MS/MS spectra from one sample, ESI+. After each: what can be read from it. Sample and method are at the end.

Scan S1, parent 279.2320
67.0549: 846 (C5H7+)
69.0705: 84 (C5H9+)
81.0704: 1000 (C6H9+)
83.0860: 60 (C6H11+)
93.0704: 95 (C7H9+)
95.0860: 887 (C7H11+)
107.0858: 73 (C8H11+)
109.1015: 365 (C8H13+)
121.1014: 93
123.1170: 160 (C9H15+)
135.1169: 78
137.1326: 86 (C10H17+)
149.1325: 54 (C11H17+)
173.1326: 69
Assignment: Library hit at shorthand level: FA 18:3 | C18H30O2 | [M+H]+. RT = 5.7 min

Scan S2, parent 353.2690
67.0549: 697 (C5H7+)
79.0548: 260 (C6H7+)
81.0704: 1000 (C6H9+)
93.0704: 604 (C7H9+)
95.0860: 889 (C7H11+)
107.0859: 535 (C8H11+)
109.1015: 588 (C8H13+)
121.1014: 585
123.1170: 303 (C9H15+)
131.0857: 236 (C10H11+)
135.1170: 493
149.1326: 393 (C11H17+)
173.1325: 263 (C13H17+)
261.2215: 471 (C18H29O+ (C3H8O3 lost))
Assignment: C21H36O4, seen as [M+H]+: MG 18:3. The chain is known only by its carbons and double bonds. RT = 6.6 min

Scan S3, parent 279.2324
67.0550: 835 (C5H7+)
69.0706: 159 (C5H9+)
79.0549: 106 (C6H7+)
81.0705: 1000 (C6H9+)
83.0861: 98 (C6H11+)
93.0704: 188 (C7H9+)
95.0861: 942 (C7H11+)
107.0860: 171 (C8H11+)
109.1016: 406 (C8H13+)
121.1015: 166
123.1170: 180 (C9H15+)
135.1171: 146
137.1326: 98 (C10H17+)
149.0235: 106
Assignment: C18H32O3, seen as [M+H-H2O]+: FA 18:2;O. The places of the oxygens and of any double bond are not determined. RT = 5.5 min

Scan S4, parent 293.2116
67.0549: 480 (C5H7+)
69.0706: 386 (C5H9+)
79.0547: 392 (C6H7+)
81.0705: 1000 (C6H9+)
93.0705: 568 (C7H9+)
95.0497: 426 (C6H7O+)
95.0860: 609 (C7H11+)
105.0704: 428 (C8H9+)
107.0859: 520 (C8H11+)
109.0654: 402 (C7H9O+)
119.0858: 584 (C9H11+)
121.1016: 439
133.1013: 440
219.1747: 882
Assignment: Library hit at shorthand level: FA 18:3;O2 | C18H30O4 | [M+H-H2O]+. RT = 5.5 min

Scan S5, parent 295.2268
67.0549: 316 (C5H7+)
69.0705: 206 (C5H9+)
71.0862: 1000 (C5H11+)
79.0547: 240 (C6H7+)
81.0704: 376 (C6H9+)
83.0860: 190 (C6H11+)
93.0703: 510 (C7H9+)
95.0859: 306 (C7H11+)
99.0808: 555 (C6H11O+)
105.0703: 211 (C8H9+)
107.0859: 323 (C8H11+)
109.1014: 205 (C8H13+)
121.1015: 191
151.1119: 293 (C10H15O+)
Assignment: [M+H]+ of FA 18:3;O, C18H30O3; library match, given at the level the spectrum supports. RT = 5.9 min

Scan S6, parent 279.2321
55.0186: 420
55.0550: 259 (C4H7+)
67.0548: 847 (C5H7+)
69.0705: 1000 (C5H9+)
79.0548: 264 (C6H7+)
81.0704: 897 (C6H9+)
83.0860: 470 (C6H11+)
93.0703: 638 (C7H9+)
95.0859: 829 (C7H11+)
107.0857: 520 (C8H11+)
109.1014: 449 (C8H13+)
121.1012: 437
135.1168: 485
153.1273: 424
Assignment: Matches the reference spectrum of FA 18:2;O: C18H32O3, ion [M+H-H2O]+. The places of the oxygens and of any double bond are not determined. RT = 6.4 min

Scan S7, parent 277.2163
67.0550: 407 (C5H7+)
69.0706: 357 (C5H9+)
79.0549: 556 (C6H7+)
81.0705: 626 (C6H9+)
93.0704: 1000 (C7H9+)
95.0861: 498 (C7H11+)
105.0703: 293 (C8H9+)
107.0860: 708 (C8H11+)
109.1016: 310 (C8H13+)
119.0859: 270 (C9H11+)
121.1015: 550
135.1170: 438
149.1327: 275 (C11H17+)
277.2168: 393 (C18H29O2+ (precursor))
Assignment: [M+H]+ of FA 18:4, C18H28O2; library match, given at the level the spectrum supports. RT = 6.2 min

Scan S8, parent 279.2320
55.0549: 193 (C4H7+)
57.0706: 216 (C4H9+)
67.0549: 803 (C5H7+)
69.0705: 371 (C5H9+)
79.0547: 271 (C6H7+)
81.0704: 1000 (C6H9+)
83.0860: 342 (C6H11+)
93.0703: 422 (C7H9+)
95.0859: 973 (C7H11+)
107.0859: 404 (C8H11+)
109.1015: 468 (C8H13+)
121.1014: 507
135.1170: 377
149.0235: 240
Assignment: C18H32O3, seen as [M+H-H2O]+: FA 18:2;O. RT = 6.5 min

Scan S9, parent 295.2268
57.0705: 807 (C4H9+)
67.0548: 863 (C5H7+)
69.0704: 704 (C5H9+)
79.0548: 493 (C6H7+)
81.0340: 440 (C5H5O+)
81.0703: 1000 (C6H9+)
93.0702: 765 (C7H9+)
95.0494: 490 (C6H7O+)
95.0858: 607 (C7H11+)
107.0858: 579 (C8H11+)
109.1013: 623 (C8H13+)
121.1011: 463
133.1013: 486
151.1115: 950 (C10H15O+)
Assignment: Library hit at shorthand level: FA 18:3;O | C18H30O3 | [M+H]+. RT = 6.0 min

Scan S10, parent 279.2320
57.0706: 346 (C4H9+)
67.0549: 852 (C5H7+)
69.0705: 201 (C5H9+)
79.0549: 121 (C6H7+)
81.0705: 1000 (C6H9+)
83.0860: 114 (C6H11+)
93.0703: 180 (C7H9+)
95.0860: 852 (C7H11+)
107.0860: 136 (C8H11+)
109.1015: 670 (C8H13+)
121.1016: 140
123.1171: 259 (C9H15+)
135.1171: 137
169.1225: 314
Assignment: C18H32O3, seen as [M+H-H2O]+: FA 18:2;O. Only the carbons, unsaturation and extra oxygens of the chain are known. RT = 6.3 min

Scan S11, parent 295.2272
67.0550: 711 (C5H7+)
71.0862: 1000 (C5H11+)
79.0548: 552 (C6H7+)
81.0705: 895 (C6H9+)
93.0704: 908 (C7H9+)
95.0860: 713 (C7H11+)
99.0808: 656 (C6H11O+)
105.0703: 348 (C8H9+)
107.0859: 545 (C8H11+)
109.1015: 431 (C8H13+)
121.1015: 529
135.1170: 533
151.1120: 385 (C10H15O+)
179.1429: 950 (C12H19O+)
Assignment: FA 18:3;O, C18H30O3, [M+H]+ (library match). Only the carbons, unsaturation and extra oxygens of the chain are known. RT = 5.9 min

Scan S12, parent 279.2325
67.0548: 781 (C5H7+)
69.0704: 119 (C5H9+)
79.0547: 63 (C6H7+)
81.0703: 1000 (C6H9+)
83.0860: 65 (C6H11+)
93.0702: 98 (C7H9+)
95.0858: 820 (C7H11+)
107.0857: 85 (C8H11+)
109.1013: 365 (C8H13+)
121.1011: 108
123.1168: 179 (C9H15+)
135.1166: 83
137.1323: 94 (C10H17+)
173.1323: 55
Assignment: Lipid FA 18:2;O (C18H32O3, [M+H-H2O]+), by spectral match. RT = 5.6 min

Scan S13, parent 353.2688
55.0186: 356
55.0549: 206 (C4H7+)
67.0548: 428 (C5H7+)
69.0705: 1000 (C5H9+)
79.0547: 206 (C6H7+)
81.0704: 548 (C6H9+)
83.0860: 598 (C6H11+)
93.0703: 438 (C7H9+)
95.0859: 560 (C7H11+)
107.0858: 388 (C8H11+)
109.1014: 351 (C8H13+)
121.1012: 296
135.1169: 404
153.1273: 915
Assignment: [M+H]+ of C21H36O4. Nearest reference: MG 18:3; the fit is partial. Double-bond position and branching are not determined. RT = 6.0 min

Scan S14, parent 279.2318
55.0549: 221 (C4H7+)
57.0706: 231 (C4H9+)
67.0548: 766 (C5H7+)
69.0704: 521 (C5H9+)
79.0547: 295 (C6H7+)
81.0703: 1000 (C6H9+)
83.0860: 437 (C6H11+)
93.0702: 548 (C7H9+)
95.0859: 945 (C7H11+)
107.0858: 520 (C8H11+)
109.1013: 457 (C8H13+)
121.1012: 592
123.1168: 204 (C9H15+)
135.1168: 444
Assignment: [M+H-H2O]+ of FA 18:2;O, C18H32O3; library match, given at the level the spectrum supports. The places of the oxygens and of any double bond are not determined. RT = 6.4 min

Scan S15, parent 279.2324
55.0550: 65 (C4H7+)
67.0549: 891 (C5H7+)
69.0706: 94 (C5H9+)
81.0705: 1000 (C6H9+)
93.0704: 117 (C7H9+)
95.0861: 934 (C7H11+)
107.0859: 106 (C8H11+)
109.1015: 341 (C8H13+)
121.1017: 111
123.1172: 174 (C9H15+)
135.1169: 102
137.1326: 94 (C10H17+)
149.1324: 68 (C11H17+)
173.1328: 72
Assignment: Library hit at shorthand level: FA 18:3 | C18H30O2 | [M+H]+. Double-bond position and branching are not determined. RT = 5.8 min

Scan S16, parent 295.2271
55.0550: 339 (C4H7+)
67.0549: 683 (C5H7+)
69.0705: 459 (C5H9+)
79.0549: 606 (C6H7+)
81.0705: 788 (C6H9+)
93.0704: 1000 (C7H9+)
95.0861: 753 (C7H11+)
107.0860: 634 (C8H11+)
109.1016: 497 (C8H13+)
121.1015: 631
133.1014: 409
135.1171: 409
147.1168: 301
151.1118: 336 (C10H15O+)
Assignment: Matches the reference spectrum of FA 18:3;O: C18H30O3, ion [M+H]+. The places of the oxygens and of any double bond are not determined. RT = 6.2 min

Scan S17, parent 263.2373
67.0549: 548 (C5H7+)
81.0705: 958 (C6H9+)
93.0704: 240 (C7H9+)
95.0861: 1000 (C7H11+)
107.0860: 244 (C8H11+)
109.1016: 584 (C8H13+)
119.0858: 223 (C9H11+)
121.1015: 330
123.1171: 240 (C9H15+)
133.1014: 280
135.1171: 252
147.1170: 284
245.2267: 332
263.2372: 305 (C18H31O+ (precursor))
Assignment: C18H32O2, seen as [M+H-H2O]+: FA 18:2. The chain is known only by its carbons and double bonds. RT = 5.9 min

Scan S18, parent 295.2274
67.0548: 674 (C5H7+)
69.0704: 766 (C5H9+)
79.0547: 583 (C6H7+)
81.0339: 477 (C5H5O+)
81.0703: 673 (C6H9+)
93.0702: 867 (C7H9+)
95.0495: 837 (C6H7O+)
95.0859: 441 (C7H11+)
105.0699: 328 (C8H9+)
107.0857: 661 (C8H11+)
119.0855: 339 (C9H11+)
133.1013: 606
151.1117: 1000 (C10H15O+)
277.2167: 412 (C18H29O2+ (H2O lost))
Assignment: FA 18:3;O, C18H30O3, [M+H]+ (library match). RT = 6.1 min

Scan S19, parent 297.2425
57.0705: 468 (C4H9+)
67.0548: 822 (C5H7+)
69.0704: 524 (C5H9+)
71.0861: 310 (C5H11+)
81.0703: 1000 (C6H9+)
83.0860: 448 (C6H11+)
93.0702: 330 (C7H9+)
95.0859: 889 (C7H11+)
97.1015: 405 (C7H13+)
107.0857: 329 (C8H11+)
109.1014: 616 (C8H13+)
121.1013: 366
135.1168: 413
169.1221: 385
Assignment: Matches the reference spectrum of FA 18:2;O: C18H32O3, ion [M+H]+. RT = 6.3 min

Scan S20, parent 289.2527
81.0704: 666 (C6H9+)
93.0702: 546 (C7H9+)
95.0859: 1000 (C7H11+)
107.0858: 959 (C8H11+)
109.1014: 902 (C8H13+)
121.1013: 741
123.1169: 598 (C9H15+)
135.1168: 667
147.1168: 514
149.1324: 904 (C11H17+)
161.1323: 481 (C12H17+)
163.1480: 411 (C12H19+)
217.1950: 454
271.2418: 610 (C20H31+ (H2O lost))
Assignment: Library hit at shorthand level: FA 20:3 | C20H34O2 | [M+H-H2O]+. RT = 6.2 min

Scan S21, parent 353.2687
67.0549: 718 (C5H7+)
79.0548: 245 (C6H7+)
81.0704: 1000 (C6H9+)
93.0703: 451 (C7H9+)
95.0860: 861 (C7H11+)
107.0859: 394 (C8H11+)
109.1015: 561 (C8H13+)
121.1013: 486
123.1171: 287 (C9H15+)
131.0856: 197 (C10H11+)
135.1169: 367
145.1012: 206
149.1326: 255 (C11H17+)
261.2214: 359 (C18H29O+ (C3H8O3 lost))
Assignment: Lipid MG 18:3 (C21H36O4, [M+H]+), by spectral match. Double-bond position and branching are not determined. RT = 6.5 min

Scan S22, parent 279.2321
57.0706: 530 (C4H9+)
67.0548: 706 (C5H7+)
69.0705: 242 (C5H9+)
71.0861: 540 (C5H11+)
81.0704: 1000 (C6H9+)
83.0860: 182 (C6H11+)
93.0703: 265 (C7H9+)
95.0859: 740 (C7H11+)
107.0858: 243 (C8H11+)
109.1015: 385 (C8H13+)
121.1014: 326
123.1170: 223 (C9H15+)
135.1167: 190
183.1380: 806
Assignment: [M+H-2H2O]+, C18H34O4, CCCCCCCCC1OC1C(O)CCCCCCC(=O)O, 8-hydroxy-8-(3-octyloxiran-2-yl)octanoic acid [level 2] Lipid shorthand: FA 18:1;O2. RT = 6.3 min

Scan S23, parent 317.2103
93.0702: 131 (C7H9+)
95.0858: 148 (C7H11+)
107.0857: 177 (C8H11+)
109.1013: 141 (C8H13+)
121.0648: 156 (C8H9O+)
121.1012: 135
125.0597: 175
131.0854: 721 (C10H11+)
135.0804: 215 (C9H11O+)
145.1010: 195
157.1010: 137 (C12H13+)
201.1635: 326
243.1740: 148
317.2105: 1000 (C20H29O3+ (precursor))
Assignment: C20H28O3, [M+H]+: 7-ethenyl-1,4a,7-trimethyl-6-oxo-2,3,4,8,8a,9,10,10a-octahydrophenanthrene-1-carboxylic acid or an isomer (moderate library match). C=CC1(C)CC2CCC3C(C)(C(=O)O)CCCC3(C)C2=CC1=O. RT = 5.7 min

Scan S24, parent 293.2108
57.0707: 953 (C4H9+)
67.0551: 586 (C5H7+)
81.0706: 1000 (C6H9+)
93.0705: 585 (C7H9+)
95.0498: 985 (C6H7O+)
95.0861: 521 (C7H11+)
107.0861: 607 (C8H11+)
119.0861: 530 (C9H11+)
149.0965: 882 (C10H13O+)
151.1120: 884 (C10H15O+)
179.1435: 970
247.2060: 443 (C17H27O+ (CH2O2 lost))
275.2018: 475 (C18H27O2+ (H2O lost))
293.2119: 496 (C18H29O3+ (precursor))
Assignment: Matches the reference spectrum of FA 18:3;O2: C18H30O4, ion [M+H-H2O]+. RT = 5.6 min

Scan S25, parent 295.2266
67.0549: 651 (C5H7+)
69.0705: 720 (C5H9+)
79.0547: 417 (C6H7+)
81.0340: 542 (C5H5O+)
81.0704: 637 (C6H9+)
93.0703: 705 (C7H9+)
95.0496: 549 (C6H7O+)
95.0859: 336 (C7H11+)
105.0701: 315 (C8H9+)
107.0858: 443 (C8H11+)
109.1014: 371 (C8H13+)
119.0856: 238 (C9H11+)
133.1012: 375
151.1117: 1000 (C10H15O+)
Assignment: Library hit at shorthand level: FA 18:3;O | C18H30O3 | [M+H]+. RT = 6.0 min

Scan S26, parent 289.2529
81.0704: 691 (C6H9+)
93.0702: 575 (C7H9+)
95.0859: 1000 (C7H11+)
107.0858: 884 (C8H11+)
109.1014: 938 (C8H13+)
119.0856: 386 (C9H11+)
121.1013: 746
123.1170: 576 (C9H15+)
135.1169: 757
147.1168: 525
149.1325: 761 (C11H17+)
161.1322: 438 (C12H17+)
163.1482: 429 (C12H19+)
271.2424: 498 (C20H31+ (H2O lost))
Assignment: [M+H-H2O]+ of FA 20:3, C20H34O2; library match, given at the level the spectrum supports. The chain is known only by its carbons and double bonds. RT = 6.3 min

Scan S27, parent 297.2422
57.0705: 336 (C4H9+)
67.0548: 556 (C5H7+)
69.0704: 662 (C5H9+)
79.0547: 346 (C6H7+)
81.0703: 854 (C6H9+)
83.0859: 860 (C6H11+)
93.0702: 576 (C7H9+)
95.0858: 901 (C7H11+)
107.0857: 741 (C8H11+)
109.1012: 395 (C8H13+)
121.1013: 1000
135.1167: 712
149.1324: 302 (C11H17+)
167.1427: 305
Assignment: Lipid FA 18:2;O (C18H32O3, [M+H]+), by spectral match. RT = 6.4 min

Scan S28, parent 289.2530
57.0342: 443
81.0704: 790 (C6H9+)
93.0705: 504 (C7H9+)
95.0860: 914 (C7H11+)
107.0860: 1000 (C8H11+)
109.1015: 843 (C8H13+)
121.1015: 699
123.1171: 584 (C9H15+)
135.1170: 707
147.1169: 547
149.1326: 932 (C11H17+)
161.1327: 480 (C12H17+)
163.1481: 388 (C12H19+)
271.2422: 576 (C20H31+ (H2O lost))
Assignment: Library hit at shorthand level: FA 20:3 | C20H34O2 | [M+H-H2O]+. RT = 6.2 min

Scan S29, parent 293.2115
55.0549: 414 (C4H7+)
67.0549: 547 (C5H7+)
79.0548: 547 (C6H7+)
81.0705: 610 (C6H9+)
83.0860: 390 (C6H11+)
93.0703: 480 (C7H9+)
95.0497: 487 (C6H7O+)
95.0860: 415 (C7H11+)
105.0702: 394 (C8H9+)
107.0858: 718 (C8H11+)
119.0857: 427 (C9H11+)
125.0963: 516 (C8H13O+)
149.0961: 1000 (C10H13O+)
151.1120: 463 (C10H15O+)
Assignment: FA 18:3;O2, C18H30O4, [M+H-H2O]+ (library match). RT = 5.6 min

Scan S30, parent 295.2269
57.0706: 419 (C4H9+)
67.0549: 638 (C5H7+)
69.0705: 1000 (C5H9+)
79.0547: 561 (C6H7+)
81.0704: 819 (C6H9+)
83.0860: 476 (C6H11+)
93.0702: 737 (C7H9+)
95.0495: 432 (C6H7O+)
95.0859: 612 (C7H11+)
105.0701: 552 (C8H9+)
107.0857: 636 (C8H11+)
123.0805: 677 (C8H11O+)
151.1116: 686 (C10H15O+)
153.1270: 389 (C10H17O+)
Assignment: [M+H]+ of FA 18:3;O, C18H30O3; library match, given at the level the spectrum supports. RT = 6.1 min

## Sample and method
Source: Euphorbiaceae
Instrument: Q-Exactive Plus
Preparation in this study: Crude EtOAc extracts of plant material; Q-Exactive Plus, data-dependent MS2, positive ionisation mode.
This injection: material: plant crude extract; setting: New Caledonia; method: Q-Exactive Plus, ddMS2, positive mode; extract: ethyl acetate
Data set: New Caledonian Euphorbiaceae part1
